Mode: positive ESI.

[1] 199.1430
55.055	2
70.066	4
72.081	98	C4H10N+
84.960	5
95.049	3
100.076	5	C5H10NO+ (loss of C5H9NO)
126.128	39	C8H16N+ (loss of C2H3NO2)
154.124	9	C9H16NO+ (loss of CH3NO)
158.005	3
169.017	2
171.149	53	C9H19N2O+ (loss of CO)
199.144	100	C10H19N2O2+ precursor
Interpretation: The ion is C10H19N2O2+. Likely class: Carboxylic acids and derivatives. (p = 1.00). RT = 2.4 min

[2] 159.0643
41.038	5	C3H5+
43.017	57	C2H3O+
43.053	5
67.054	33	C5H7+ (loss of C2H4O4)
69.070	28	C5H9+ (loss of C2H2O4)
71.011	8
71.049	85	C4H7O+ (loss of C3H4O3)
85.065	6
86.069	2
95.049	95	C6H7O+ (loss of CH2O2 + H2O)
96.962	2
113.059	95	C6H9O2+ (loss of CH2O2)
113.964	2
123.044	16
141.054	100	C7H9O3+ (loss of H2O)
Interpretation: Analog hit: Methylsuccinic acid | CC(CC(=O)O)C(=O)O | [M+H]+ | delta +26.0157 | +C2H2. So [M+H]+ of C7H10O4. The scaffold is a hypothesis. RT = 2.4 min

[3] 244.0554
72.081	8
95.049	27	C6H7O+
104.009	52
131.041	6
141.029	22	C5H5N2O3+
142.006	8
159.040	23	C5H7N2O4+ (loss of C3H3NO2)
175.032	19
179.949	14
200.012	2
203.030	100	C6H7N2O6+ (loss of C2H3N)
203.108	3
226.049	5
244.057	31	C8H10N3O6+ precursor
Interpretation: Best formula C8H9N3O6 as [M+H]+; not identified further. RT = 2.4 min

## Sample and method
Organism: Phaeobacter piscinae
MS platform: 6540 Q-TOF LC/MS
Sample: genome: PRJNA266107; time: 72 h; strain: S26; genotype: wild type
Study: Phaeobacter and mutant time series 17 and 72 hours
